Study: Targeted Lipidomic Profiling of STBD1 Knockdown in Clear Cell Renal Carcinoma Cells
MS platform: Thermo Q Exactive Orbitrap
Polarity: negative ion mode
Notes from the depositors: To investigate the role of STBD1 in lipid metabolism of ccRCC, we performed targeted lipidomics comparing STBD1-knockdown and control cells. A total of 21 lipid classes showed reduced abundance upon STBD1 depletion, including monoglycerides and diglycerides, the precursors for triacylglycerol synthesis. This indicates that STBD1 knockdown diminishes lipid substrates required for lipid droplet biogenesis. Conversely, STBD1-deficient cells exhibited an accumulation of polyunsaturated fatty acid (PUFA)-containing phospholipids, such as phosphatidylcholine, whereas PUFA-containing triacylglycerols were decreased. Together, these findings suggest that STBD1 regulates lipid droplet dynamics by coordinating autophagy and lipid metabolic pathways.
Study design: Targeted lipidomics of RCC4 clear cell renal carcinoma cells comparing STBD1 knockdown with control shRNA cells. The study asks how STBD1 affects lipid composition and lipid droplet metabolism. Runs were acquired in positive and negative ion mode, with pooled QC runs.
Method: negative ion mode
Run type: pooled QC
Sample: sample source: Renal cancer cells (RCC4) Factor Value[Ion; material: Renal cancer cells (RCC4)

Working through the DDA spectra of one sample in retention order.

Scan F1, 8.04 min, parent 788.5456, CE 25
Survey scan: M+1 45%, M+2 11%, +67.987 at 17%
pico 253.217 intens. 1.00 [C16H29O2-]
pico 267.233 intens. 0.86 [C17H31O2-]
pico 279.232 intens. 0.78 [C18H31O2-]
pico 728.522 intens. 0.70 [C40H75NO8P- loss of C2H4O2]
pico 241.217 intens. 0.41 [C15H29O2-]
pico 265.217 intens. 0.22 [C17H29O2-]
pico 281.248 intens. 0.19 [C18H33O2-]
pico 205.213 intens. 0.12
pico 91.969 intens. 0.11
pico 421.338 intens. 0.11
pico 255.232 intens. 0.11
pico 83.002 intens. 0.09
Which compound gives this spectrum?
Level 3: PC 33:2 | C41H78NO8P | [M+HCOO]-. Sum composition; the individual chains are not resolved.

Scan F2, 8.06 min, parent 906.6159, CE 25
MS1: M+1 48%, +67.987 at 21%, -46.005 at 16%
pico 860.610 intens. 1.00 [C46H86NO13- loss of CH2O2]
pico 89.023 intens. 0.50
pico 101.023 intens. 0.48
pico 113.023 intens. 0.31
pico 536.505 intens. 0.30 [C34H66NO3-]
pico 119.034 intens. 0.22
pico 179.055 intens. 0.22 [C6H11O6-]
pico 698.557 intens. 0.20 [C40H76NO8-]
pico 161.045 intens. 0.18 [C6H9O5-]
pico 143.034 intens. 0.17 [C6H7O4-]
pico 680.549 intens. 0.12 [C40H74NO7-]
pico 131.034 intens. 0.07 [C5H7O4-]
pico 255.233 intens. 0.06 [C16H31O2-]
pico 83.012 intens. 0.04
What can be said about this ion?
Composition C47H88NO15-; not identified further.

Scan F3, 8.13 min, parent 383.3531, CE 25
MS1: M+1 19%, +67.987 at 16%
pico 383.353 intens. 1.00 [C24H47O3- (precursor)]
pico 337.347 intens. 0.06 [C23H45O- loss of CH2O2]
pico 324.096 intens. 0.02
pico 95.048 intens. 0.02
pico 340.150 intens. 0.02
pico 112.949 intens. 0.01
Which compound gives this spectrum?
Composition C24H47O3-; not identified further.

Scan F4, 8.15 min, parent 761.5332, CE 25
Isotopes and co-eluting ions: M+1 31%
pico 255.233 intens. 1.00 [C16H31O2-]
pico 281.248 intens. 0.96 [C18H33O2-]
pico 269.249 intens. 0.93 [C17H33O2-]
pico 295.264 intens. 0.89 [C19H35O2-]
pico 761.532 intens. 0.66 [C41H78O10P- (precursor)]
pico 283.265 intens. 0.07 [C18H35O2-]
pico 715.553 intens. 0.07
pico 281.279 intens. 0.07
pico 267.234 intens. 0.05
pico 152.995 intens. 0.05 [C3H6O5P-]
pico 717.632 intens. 0.05
pico 261.965 intens. 0.05
pico 556.784 intens. 0.05
pico 81.973 intens. 0.04
Best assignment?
PG 35:1, C41H79O10P, [M-H]-; phosphatidylglycerol (or its isomer BMP) by its class-specific fragments. Only the total of carbons and double bonds is known.

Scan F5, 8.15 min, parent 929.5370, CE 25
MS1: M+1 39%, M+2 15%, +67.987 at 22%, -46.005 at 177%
pico 861.548 intens. 1.00
pico 281.248 intens. 0.47 [C18H33O2-]
pico 241.012 intens. 0.19
pico 417.243 intens. 0.19 [C28H33O3-]
pico 579.292 intens. 0.09 [C25H49NaO11P-]
pico 158.976 intens. 0.06
pico 281.276 intens. 0.05
pico 152.994 intens. 0.05
pico 295.964 intens. 0.04
pico 297.038 intens. 0.04
Identity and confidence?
Composition C46H83NaO15P-; not identified further. This ion alone may not settle the call.

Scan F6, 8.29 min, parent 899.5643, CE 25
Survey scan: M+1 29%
pico 899.566 intens. 1.00 [C48H84O13P- (precursor)]
pico 241.012 intens. 0.47 [C6H10O8P-]
pico 281.249 intens. 0.43 [C18H33O2-]
pico 319.264 intens. 0.39 [C21H35O2-]
pico 417.242 intens. 0.20 [C21H38O6P-]
pico 152.995 intens. 0.16 [C3H6O5P-]
pico 579.306 intens. 0.15
pico 303.267 intens. 0.13
pico 125.142 intens. 0.12
pico 199.234 intens. 0.12
pico 75.094 intens. 0.11
Identity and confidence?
[M-H]- of PI 18:1_21:3, C48H85O13P (rule-based lipid annotation). Chain lengths come from the fragments; sn-positions and double-bond positions are open.

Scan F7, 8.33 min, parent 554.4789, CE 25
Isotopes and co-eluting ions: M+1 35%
pico 508.473 intens. 1.00 [C32H62NO3- loss of CH2O2]
pico 252.233 intens. 0.14 [C16H30NO-]
pico 478.463 intens. 0.06 [C31H60NO2- loss of C2H4O3]
pico 209.191 intens. 0.05 [C14H25O-]
pico 280.264 intens. 0.04 [C18H34NO-]
pico 263.237 intens. 0.03
pico 476.445 intens. 0.03
pico 237.222 intens. 0.03
pico 226.215 intens. 0.03
pico 458.983 intens. 0.03
pico 548.739 intens. 0.03
pico 153.108 intens. 0.03
pico 226.786 intens. 0.02
pico 151.082 intens. 0.02
Annotation?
Composition C33H64NO5-; not identified further.

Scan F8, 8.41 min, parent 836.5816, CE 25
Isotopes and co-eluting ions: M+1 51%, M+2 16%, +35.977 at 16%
pico 301.217 intens. 1.00 [C20H29O2-]
pico 776.559 intens. 0.45 [C45H79NO7P- loss of C2H4O2]
pico 283.264 intens. 0.32 [C18H35O2-]
pico 152.995 intens. 0.24 [C3H6O5P-]
pico 104.952 intens. 0.21
pico 492.345 intens. 0.18 [C25H51NO6P-]
pico 257.228 intens. 0.18 [C19H29-]
pico 749.508 intens. 0.14
pico 419.257 intens. 0.14 [C21H40O6P-]
pico 78.957 intens. 0.10
pico 437.270 intens. 0.07 [C28H37O4-]
pico 520.693 intens. 0.06
pico 474.339 intens. 0.06
pico 533.064 intens. 0.05
What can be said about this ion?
Ion C47H83NO9P-, likely [M+HCOO]- of C46H82NO7P; structure open.
